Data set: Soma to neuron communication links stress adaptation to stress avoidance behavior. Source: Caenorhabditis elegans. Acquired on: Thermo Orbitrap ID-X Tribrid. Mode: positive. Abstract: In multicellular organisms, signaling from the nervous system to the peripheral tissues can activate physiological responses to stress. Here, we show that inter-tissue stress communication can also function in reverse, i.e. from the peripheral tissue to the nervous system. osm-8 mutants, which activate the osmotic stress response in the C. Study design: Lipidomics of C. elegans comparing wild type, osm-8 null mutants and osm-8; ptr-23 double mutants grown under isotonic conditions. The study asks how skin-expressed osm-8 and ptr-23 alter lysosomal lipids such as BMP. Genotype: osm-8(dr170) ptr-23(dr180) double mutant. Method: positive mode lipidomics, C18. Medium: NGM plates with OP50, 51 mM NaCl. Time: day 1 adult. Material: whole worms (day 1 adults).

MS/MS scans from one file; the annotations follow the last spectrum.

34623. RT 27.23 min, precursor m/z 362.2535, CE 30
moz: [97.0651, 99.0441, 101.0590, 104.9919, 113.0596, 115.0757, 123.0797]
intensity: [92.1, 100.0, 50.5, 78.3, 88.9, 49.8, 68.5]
label: ["C6H9O+", "C5H7O2+", "C5H9O2+", null, "C6H9O2+", "C6H11O2+", "C8H11O+"]
34633. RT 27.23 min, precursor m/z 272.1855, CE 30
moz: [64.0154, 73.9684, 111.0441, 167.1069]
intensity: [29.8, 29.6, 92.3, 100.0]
label: [null, null, "C6H7O2+", "C10H15O2+"]
34641. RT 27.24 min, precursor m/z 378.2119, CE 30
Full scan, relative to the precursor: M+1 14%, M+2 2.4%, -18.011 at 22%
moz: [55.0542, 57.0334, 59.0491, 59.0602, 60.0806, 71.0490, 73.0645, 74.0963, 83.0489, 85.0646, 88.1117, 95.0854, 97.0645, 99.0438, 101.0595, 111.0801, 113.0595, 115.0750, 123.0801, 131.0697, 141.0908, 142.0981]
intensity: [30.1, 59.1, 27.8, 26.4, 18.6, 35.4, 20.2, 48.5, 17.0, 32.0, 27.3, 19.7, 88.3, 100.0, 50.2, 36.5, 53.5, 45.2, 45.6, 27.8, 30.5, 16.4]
label: ["C4H7+", "C3H5O+", "C3H7O+", null, null, "C4H7O+", "C4H9O+", null, "C5H7O+", "C5H9O+", null, "C7H11+", "C6H9O+", "C5H7O2+", "C5H9O2+", "C7H11O+", "C6H9O2+", "C6H11O2+", "C8H11O+", "C6H11O3+", "C8H13O2+", null]
34711. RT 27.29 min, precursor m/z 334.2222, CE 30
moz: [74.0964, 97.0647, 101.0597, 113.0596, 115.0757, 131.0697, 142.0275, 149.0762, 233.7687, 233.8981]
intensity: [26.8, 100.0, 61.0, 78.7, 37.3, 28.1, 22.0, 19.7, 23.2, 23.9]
label: [null, "C6H9O+", "C5H9O2+", "C6H9O2+", "C6H11O2+", "C6H11O3+", null, null, null, null]
34777. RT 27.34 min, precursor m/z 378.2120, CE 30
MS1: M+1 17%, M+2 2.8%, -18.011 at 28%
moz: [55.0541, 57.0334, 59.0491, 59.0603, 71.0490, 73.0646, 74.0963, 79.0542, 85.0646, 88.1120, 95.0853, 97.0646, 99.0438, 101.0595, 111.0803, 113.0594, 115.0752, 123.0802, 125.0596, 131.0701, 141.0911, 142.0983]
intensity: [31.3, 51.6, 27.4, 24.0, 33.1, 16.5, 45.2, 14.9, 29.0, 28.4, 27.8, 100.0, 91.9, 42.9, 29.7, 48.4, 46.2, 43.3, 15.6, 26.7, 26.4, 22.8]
label: ["C4H7+", "C3H5O+", "C3H7O+", null, "C4H7O+", "C4H9O+", null, "C6H7+", "C5H9O+", null, "C7H11+", "C6H9O+", "C5H7O2+", "C5H9O2+", "C7H11O+", "C6H9O2+", "C6H11O2+", "C8H11O+", "C7H9O2+", "C6H11O3+", "C8H13O2+", null]

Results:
34623 (362.2535): The ion is C18H36NO6+. (p = 0.92)
34633 (272.1855): The ion is C14H26NO4+. (p = 0.91)
34641 (378.2119): The ion is C17H32NO8+.
34711 (334.2222): The ion is C16H32NO6+. (p = 0.95)
34777 (378.2120): The ion is C17H32NO8+. (p = 0.91)
